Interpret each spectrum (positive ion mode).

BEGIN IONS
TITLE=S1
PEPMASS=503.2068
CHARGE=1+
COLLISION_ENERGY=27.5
94.042 39
122.037 82
137.060 999 C8H9O2+
259.097 46 C15H15O4+
485.196 38
503.206 106 precursor
END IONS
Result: Ion formula probably C30H31O7+.

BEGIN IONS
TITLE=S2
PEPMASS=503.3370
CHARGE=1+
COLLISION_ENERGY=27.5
55.055 219 C4H7+
67.055 999 C5H7+
69.071 161 C5H9+
79.055 343 C6H7+
81.071 551 C6H9+
83.086 129 C6H11+
91.055 331 C7H7+
93.070 237 C7H9+
95.050 151 C6H7O+
95.086 249 C7H11+
105.070 256 C8H9+
107.086 222 C8H11+
109.065 107 C7H9O+
109.102 556 C8H13+
117.070 152 C9H9+
119.086 237 C9H11+
121.102 109 C9H13+
131.086 199 C10H11+
133.101 201 C10H13+
145.101 269 C11H13+
147.117 166 C11H15+
159.117 130 C12H15+
163.112 176 C11H15O+
173.118 144 C9H17O3+
257.190 156 C18H25O+
275.201 476 C18H27O2+
485.329 105
503.338 919 precursor
END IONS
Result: The ion is C30H47O6+.

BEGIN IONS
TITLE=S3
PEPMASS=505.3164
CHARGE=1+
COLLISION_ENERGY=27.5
53.040 110 C4H5+
55.055 219 C4H7+
67.055 757 C5H7+
69.071 140 C5H9+
79.055 999 C6H7+
81.071 566 C6H9+
83.050 183 C5H7O+
83.086 107 C6H11+
91.055 859 C7H7+
93.071 988 C7H9+
95.050 275 C6H7O+
95.086 337 C7H11+
105.070 579 C8H9+
107.086 235 C8H11+
117.070 116 C9H9+
119.086 354 C9H11+
123.081 107 C8H11O+
129.070 270 C10H9+
133.101 118 C10H13+
143.086 144 C11H11+
145.101 179 C11H13+
147.117 606 C11H15+
161.133 191 C12H17+
171.117 474 C13H15+
189.127 219 C13H17O+
207.138 603 C13H19O2+
281.175 953 C16H25O4+
487.306 946 C29H43O6+ (loss of H2O)
END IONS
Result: The ion is C29H45O7+.

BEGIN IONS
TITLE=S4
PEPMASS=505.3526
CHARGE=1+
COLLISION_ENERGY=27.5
55.055 134 C4H7+
67.055 999 C5H7+
69.071 92 C5H9+
79.055 230 C6H7+
81.071 353 C6H9+
83.086 100 C6H11+
91.055 314 C7H7+
93.070 276 C7H9+
95.086 201 C7H11+
105.070 306 C8H9+
107.086 166 C8H11+
109.102 699 C8H13+
119.086 319 C9H11+
121.102 124 C9H13+
131.086 140 C10H11+
133.101 211 C10H13+
135.117 110 C10H15+
145.101 105 C11H13+
147.117 236 C11H15+
159.117 102 C12H15+
161.133 178 C12H17+
173.117 212 C9H17O3+
229.144 568 C12H21O4+
241.195 193 C18H25+
259.206 513 C18H27O+
333.242 296 C21H33O3+
487.343 133 C30H47O5+ (loss of H2O)
505.358 148 precursor
END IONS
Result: The ion is C30H49O6+.

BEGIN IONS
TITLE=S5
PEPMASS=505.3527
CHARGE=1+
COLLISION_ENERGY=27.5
55.055 143 C4H7+
67.055 999 C5H7+
69.071 103 C5H9+
79.055 305 C6H7+
81.071 330 C6H9+
91.055 415 C7H7+
93.070 332 C7H9+
95.086 200 C7H11+
105.070 363 C8H9+
107.086 183 C8H11+
109.102 763 C8H13+
117.070 108 C9H9+
119.086 399 C9H11+
121.102 130 C9H13+
131.086 152 C10H11+
133.101 298 C10H13+
135.117 127 C10H15+
145.101 119 C11H13+
147.117 286 C11H15+
159.117 120 C12H15+
161.133 232 C12H17+
173.117 202 C9H17O3+
229.144 538 C12H21O4+
241.195 234 C18H25+
259.206 672 C18H27O+
333.242 335 C21H33O3+
487.343 120 C30H47O5+ (loss of H2O)
505.353 180 precursor
END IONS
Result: The ion is C30H49O6+.

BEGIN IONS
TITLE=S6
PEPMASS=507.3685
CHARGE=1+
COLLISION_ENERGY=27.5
55.055 271 C4H7+
67.055 999 C5H7+
69.071 156 C5H9+
79.055 305 C6H7+
81.071 583 C6H9+
83.086 146 C6H11+
91.055 150 C7H7+
93.071 340 C7H9+
95.086 392 C7H11+
97.102 139 C7H13+
105.070 181 C8H9+
107.086 259 C8H11+
109.102 565 C8H13+
119.086 187 C9H11+
121.101 167 C9H13+
125.096 109 C8H13O+
131.086 122 C10H11+
133.101 135 C10H13+
135.117 118 C10H15+
145.101 122 C11H13+
161.133 102 C12H17+
173.118 123 C9H17O3+
227.128 133 C12H19O4+
229.144 450 C12H21O4+
261.221 261 C18H29O+
335.258 306 C21H35O3+
489.358 646 C30H49O5+ (loss of H2O)
507.369 406 precursor
END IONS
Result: The ion is C30H51O6+.

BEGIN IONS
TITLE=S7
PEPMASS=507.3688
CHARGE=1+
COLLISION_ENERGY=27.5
55.055 263 C4H7+
67.055 999 C5H7+
69.071 163 C5H9+
79.055 304 C6H7+
81.071 634 C6H9+
83.086 165 C6H11+
91.055 239 C7H7+
93.070 326 C7H9+
95.086 413 C7H11+
97.102 151 C7H13+
105.070 149 C8H9+
107.086 241 C8H11+
109.102 630 C8H13+
119.086 203 C9H11+
121.102 164 C9H13+
125.096 95 C8H13O+
131.086 125 C10H11+
133.101 161 C10H13+
135.117 139 C10H15+
145.101 143 C11H13+
173.118 140 C9H17O3+
189.112 103 C9H17O4+
229.144 428 C12H21O4+
261.222 269 C18H29O+
335.258 306 C21H35O3+
397.309 97
489.358 623 C30H49O5+ (loss of H2O)
507.370 394 precursor
END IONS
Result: The ion is C30H51O6+.

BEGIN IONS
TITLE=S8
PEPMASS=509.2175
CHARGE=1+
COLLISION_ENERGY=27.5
91.055 45 C7H7+
94.042 37
105.070 49 C8H9+
122.037 68
127.039 58 C6H7O3+
137.060 999 C8H9O2+
151.076 82 C9H11O2+
213.092 38
259.098 51 C15H15O4+
291.102 41 C19H15O3+
349.144 34
355.154 131 C21H23O5+
367.155 83 C22H23O5+
473.196 58 C29H29O6+ (loss of 2 H2O)
491.208 63 C29H31O7+ (loss of H2O)
END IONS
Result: The ion is C29H33O8+.

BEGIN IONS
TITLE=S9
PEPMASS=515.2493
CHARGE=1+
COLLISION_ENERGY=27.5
69.034 67 C4H5O+
70.066 53
79.055 89 C6H7+
81.071 87 C6H9+
84.082 62
85.029 112
86.097 47
91.055 61 C7H7+
93.070 54 C7H9+
99.045 62
103.039 143
105.070 65 C8H9+
107.050 52 C7H7O+
107.086 251 C8H11+
109.102 57 C8H13+
121.102 100 C9H13+
122.073 49
127.039 171
133.101 999 C10H13+
135.081 81 C9H11O+
137.096 509 C9H13O+
145.050 108
149.133 102 C11H17+
163.060 89
173.133 61 C13H17+
191.143 961 C13H19O+
209.153 49 C13H21O2+
471.220 110
END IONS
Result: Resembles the [M+H]+ spectrum of Salvionoside B (CC1=CC(=O)CC(C)(C)C1C=CC(C)OC1OC(CO)C(O)C(O)C1OC1OCC(O)(CO)C1O, m/z 503.2487); the precursor differs by +C. So [M+H]+ of C25H38O11. The link is tentative.

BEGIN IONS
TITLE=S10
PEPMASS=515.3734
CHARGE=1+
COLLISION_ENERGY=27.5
55.055 124 C4H7+
67.055 416 C5H7+
69.071 116 C5H9+
79.055 366 C6H7+
81.071 289 C6H9+
83.050 52 C5H7O+
83.086 45 C6H11+
91.055 229 C7H7+
93.070 403 C7H9+
95.086 180 C7H11+
97.065 49 C6H9O+
97.102 49 C7H13+
105.070 151 C8H9+
107.086 213 C8H11+
109.102 76 C8H13+
117.070 75 C9H9+
119.086 123 C9H11+
121.101 112 C9H13+
131.086 113 C10H11+
133.101 88 C10H13+
135.117 287 C10H15+
143.086 48 C11H11+
145.101 123 C11H13+
147.117 56 C11H15+
159.117 73 C12H15+
173.132 47 C13H17+
423.326 63 C29H43O2+ (loss of C3H8O3)
515.373 999 precursor
END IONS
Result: The ion is C32H51O5+.

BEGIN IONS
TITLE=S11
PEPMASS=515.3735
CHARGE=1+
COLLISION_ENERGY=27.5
55.055 138 C4H7+
57.034 50 C3H5O+
67.055 440 C5H7+
69.071 117 C5H9+
79.055 419 C6H7+
81.071 306 C6H9+
83.050 56 C5H7O+
83.086 51 C6H11+
91.055 253 C7H7+
93.071 479 C7H9+
95.086 200 C7H11+
97.065 52 C6H9O+
97.102 61 C7H13+
105.070 134 C8H9+
107.086 262 C8H11+
109.102 96 C8H13+
117.070 77 C9H9+
119.086 109 C9H11+
121.102 154 C9H13+
131.086 103 C10H11+
133.101 79 C10H13+
135.117 330 C10H15+
145.101 128 C11H13+
147.117 47 C11H15+
159.117 61 C12H15+
181.123 53 C11H17O2+
423.326 51 C29H43O2+ (loss of C3H8O3)
515.374 999 precursor
END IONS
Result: The ion is C32H51O5+.

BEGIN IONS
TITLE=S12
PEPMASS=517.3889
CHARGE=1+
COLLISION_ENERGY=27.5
55.055 113 C4H7+
67.055 229 C5H7+
69.071 106 C5H9+
79.055 155 C6H7+
81.071 258 C6H9+
83.086 64 C6H11+
91.055 125 C7H7+
93.070 225 C7H9+
95.086 197 C7H11+
105.070 173 C8H9+
107.086 152 C8H11+
109.102 96 C8H13+
117.070 46 C9H9+
119.086 166 C9H11+
121.101 116 C9H13+
131.086 117 C10H11+
133.101 132 C10H13+
135.117 91 C10H15+
145.101 101 C11H13+
147.117 98 C11H15+
157.101 46 C12H13+
159.117 92 C12H15+
161.133 50 C12H17+
173.133 76 C13H17+
425.342 84 C29H45O2+ (loss of C3H8O3)
443.352 45 C29H47O3+ (loss of C3H6O2)
499.380 131 C32H51O4+ (loss of H2O)
517.390 999 precursor
END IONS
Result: The ion is C32H53O5+.

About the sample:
Species named by the depositors: Begonia cucullata
Acquired on: Q Exactive
Title: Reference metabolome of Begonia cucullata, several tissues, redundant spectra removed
